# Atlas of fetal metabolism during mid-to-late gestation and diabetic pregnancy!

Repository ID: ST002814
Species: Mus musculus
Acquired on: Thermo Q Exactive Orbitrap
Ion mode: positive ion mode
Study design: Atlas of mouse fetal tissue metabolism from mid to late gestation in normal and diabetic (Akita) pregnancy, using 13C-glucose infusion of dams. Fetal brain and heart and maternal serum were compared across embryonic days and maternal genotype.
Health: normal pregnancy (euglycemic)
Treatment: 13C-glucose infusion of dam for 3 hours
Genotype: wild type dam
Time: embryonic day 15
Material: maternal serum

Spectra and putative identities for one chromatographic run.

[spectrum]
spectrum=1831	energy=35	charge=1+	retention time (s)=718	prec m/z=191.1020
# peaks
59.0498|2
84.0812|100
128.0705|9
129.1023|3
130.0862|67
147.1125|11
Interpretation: Fragment formulas: 147.1125 C6H15N2O2+, 130.0862 C6H12NO2+, 84.0812 C5H10N+. The ion is C7H15N2O4+. Class: Carboxylic acids and derivatives.
Possible structures for C7H14N2O4 [M+H]+ (probability): 24% 6-amino-2-(carboxyamino)hexanoic acid, NCCCCC(NC(=O)O)C(=O)O; 13% Lysine Nz-Carboxylic Acid, NC(CCCCNC(=O)O)C(=O)O; 63% other

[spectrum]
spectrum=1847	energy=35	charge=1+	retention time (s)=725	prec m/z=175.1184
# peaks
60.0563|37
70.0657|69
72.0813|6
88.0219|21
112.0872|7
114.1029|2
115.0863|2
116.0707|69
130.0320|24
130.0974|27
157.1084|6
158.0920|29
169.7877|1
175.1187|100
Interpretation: Assigned ions: 116.0707 C5H10NO2+, 70.0657 C4H8N+. C6H14N4O2, seen as [M+H]+. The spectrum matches Arginine, O=C(O)C(N)CCCNC(=N)N (MSI level 2). Class: Organic acids and derivatives > Carboxylic acids and derivatives.

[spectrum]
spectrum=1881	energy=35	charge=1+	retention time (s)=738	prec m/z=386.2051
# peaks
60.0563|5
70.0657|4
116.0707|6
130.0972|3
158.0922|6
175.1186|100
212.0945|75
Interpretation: Unassigned.

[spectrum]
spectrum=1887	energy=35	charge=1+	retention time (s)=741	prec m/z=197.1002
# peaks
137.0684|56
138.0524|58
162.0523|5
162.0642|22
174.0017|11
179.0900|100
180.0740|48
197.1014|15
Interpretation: [M+Na]+ of Arginine (C6H14N4O2); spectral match. NC(=N)NCCCC(N)C(=O)O. (Carboxylic acids and derivatives)

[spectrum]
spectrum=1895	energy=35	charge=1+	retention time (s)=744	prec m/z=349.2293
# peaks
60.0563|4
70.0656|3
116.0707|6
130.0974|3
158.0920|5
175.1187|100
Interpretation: Assigned ions: 175.1187 C6H15N4O2+, 158.0920 C6H12N3O2+, 116.0707 C5H10NO2+. The ion is C12H29N8O4+. Class: Carboxylic acids and derivatives.

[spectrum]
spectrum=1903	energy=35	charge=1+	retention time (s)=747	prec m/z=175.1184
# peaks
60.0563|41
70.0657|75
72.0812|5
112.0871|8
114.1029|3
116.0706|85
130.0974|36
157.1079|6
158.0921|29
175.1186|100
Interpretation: The precursor loses H3N (ammonia) to 158.0921. C6H14N4O2, seen as [M+H]+. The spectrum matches Arginine, N=C(N)NCCCC(N)C(=O)O (MSI level 2). Belongs to Organic acids and derivatives > Carboxylic acids and derivatives.

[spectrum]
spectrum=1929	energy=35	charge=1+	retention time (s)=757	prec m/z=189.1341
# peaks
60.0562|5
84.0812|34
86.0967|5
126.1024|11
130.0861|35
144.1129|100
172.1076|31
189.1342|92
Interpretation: Neutral formula C7H16N4O2 ([M+H]+); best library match Homoarginine, SMILES OC(=O)C(N)CCCCNC(=N)N. (Organic acids and derivatives / Carboxylic acids and derivatives)

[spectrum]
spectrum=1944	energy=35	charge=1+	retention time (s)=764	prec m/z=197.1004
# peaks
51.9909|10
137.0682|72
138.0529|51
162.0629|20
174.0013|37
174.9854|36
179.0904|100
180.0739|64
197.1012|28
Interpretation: Fragments: 180.0739 C6H11N3NaO2+, 179.0904 C6H12N4NaO+, 138.0529 C5H9NNaO2+, 137.0682 C5H10N2NaO+. Arginine, C6H14N4O2, [M+Na]+, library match (level 2). SMILES N=C(N)NCCCC(N)C(=O)O. Compound class: Organic acids and derivatives / Carboxylic acids and derivatives.

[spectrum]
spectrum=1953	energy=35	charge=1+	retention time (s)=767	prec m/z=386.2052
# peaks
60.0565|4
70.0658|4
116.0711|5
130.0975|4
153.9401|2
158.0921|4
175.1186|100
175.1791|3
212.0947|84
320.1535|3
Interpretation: No annotation.

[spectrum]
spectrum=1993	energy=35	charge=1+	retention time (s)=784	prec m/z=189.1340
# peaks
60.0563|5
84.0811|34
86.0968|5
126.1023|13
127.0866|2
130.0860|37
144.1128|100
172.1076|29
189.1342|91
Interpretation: Fragment formulas: 144.1128 C6H14N3O+, 130.0860 C6H12NO2+. Homoarginine, C7H16N4O2, [M+H]+, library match (level 2). SMILES N=C(N)NCCCCC(N)C(=O)O. Class: Organic acids and derivatives > Carboxylic acids and derivatives.

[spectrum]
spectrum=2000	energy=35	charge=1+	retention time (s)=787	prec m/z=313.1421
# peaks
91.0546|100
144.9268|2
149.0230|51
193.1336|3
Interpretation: Fragments: 149.0230 C8H5O3+, 91.0546 C7H7+. The ion is C19H21O4+.

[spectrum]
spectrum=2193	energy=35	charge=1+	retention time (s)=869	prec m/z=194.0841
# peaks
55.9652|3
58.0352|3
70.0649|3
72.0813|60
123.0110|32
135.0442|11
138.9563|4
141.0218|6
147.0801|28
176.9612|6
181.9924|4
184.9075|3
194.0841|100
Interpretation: The ion is C7H16NO3S+. This ion alone may not settle the call.

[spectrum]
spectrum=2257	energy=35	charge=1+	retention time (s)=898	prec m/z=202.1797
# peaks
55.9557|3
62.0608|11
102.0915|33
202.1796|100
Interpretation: Fragment formulas: 102.0915 C5H12NO+, 62.0608 C2H8NO+. The ion is C11H24NO2+.
Possible structures for C11H23NO2 [M+H]+ (probability): 46% 4-Hydroxy-1-(2-hydroxyethyl)-2,2,6,6-tetramethylpiperidine, CC1(C)CC(O)CC(C)(C)N1CCO; 54% other

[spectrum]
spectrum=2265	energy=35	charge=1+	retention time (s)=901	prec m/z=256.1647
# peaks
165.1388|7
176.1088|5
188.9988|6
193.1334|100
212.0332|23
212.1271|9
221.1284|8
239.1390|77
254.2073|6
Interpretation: Fragment formulas: 239.1390 C12H19N2O3+, 193.1334 C11H17N2O+. Ion C12H22N3O3+, likely [M+NH4]+ of C12H18N2O3; structure open.

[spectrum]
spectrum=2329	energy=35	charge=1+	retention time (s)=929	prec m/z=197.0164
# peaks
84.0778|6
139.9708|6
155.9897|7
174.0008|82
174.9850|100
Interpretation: No confident match or formula.

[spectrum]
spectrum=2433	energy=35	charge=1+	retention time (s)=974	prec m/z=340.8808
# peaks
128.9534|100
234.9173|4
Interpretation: Not annotated.

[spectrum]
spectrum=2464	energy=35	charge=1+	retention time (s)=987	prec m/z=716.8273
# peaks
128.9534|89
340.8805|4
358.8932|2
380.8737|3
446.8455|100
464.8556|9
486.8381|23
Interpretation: No annotation.

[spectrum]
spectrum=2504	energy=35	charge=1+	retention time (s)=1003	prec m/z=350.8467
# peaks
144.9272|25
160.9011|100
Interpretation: Unknown.

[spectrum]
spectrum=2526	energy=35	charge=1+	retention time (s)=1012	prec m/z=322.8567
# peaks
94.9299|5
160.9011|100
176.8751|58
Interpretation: Unassigned.

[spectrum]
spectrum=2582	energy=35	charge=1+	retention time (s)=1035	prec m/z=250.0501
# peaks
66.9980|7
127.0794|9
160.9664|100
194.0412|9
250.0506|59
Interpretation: The ion is C7H17KNO4S+. This ion alone may not settle the call.

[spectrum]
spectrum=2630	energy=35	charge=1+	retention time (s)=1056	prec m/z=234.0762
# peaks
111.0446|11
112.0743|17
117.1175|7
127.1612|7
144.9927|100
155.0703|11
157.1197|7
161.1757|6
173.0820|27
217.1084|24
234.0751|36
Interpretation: The ion is C7H17NNaO4S+. This ion alone may not settle the call.

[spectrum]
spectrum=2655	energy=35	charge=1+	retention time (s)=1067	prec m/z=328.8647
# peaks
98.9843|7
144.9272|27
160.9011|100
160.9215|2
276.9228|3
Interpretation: No annotation.

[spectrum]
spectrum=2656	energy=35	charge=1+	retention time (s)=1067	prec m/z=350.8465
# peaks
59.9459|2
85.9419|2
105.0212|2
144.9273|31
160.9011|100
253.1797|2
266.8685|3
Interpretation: Not annotated.

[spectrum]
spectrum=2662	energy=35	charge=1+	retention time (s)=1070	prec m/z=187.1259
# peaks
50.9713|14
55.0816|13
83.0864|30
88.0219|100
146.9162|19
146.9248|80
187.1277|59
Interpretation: Not annotated.

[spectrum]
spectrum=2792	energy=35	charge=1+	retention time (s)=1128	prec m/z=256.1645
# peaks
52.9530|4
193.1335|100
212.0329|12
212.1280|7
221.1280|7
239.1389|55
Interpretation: Assigned ions: 239.1389 C12H19N2O3+, 221.1280 C12H17N2O2+, 212.1280 C11H18NO3+, 193.1335 C11H17N2O+. Ion C12H22N3O3+, likely [M+NH4]+ of C12H18N2O3; structure open.
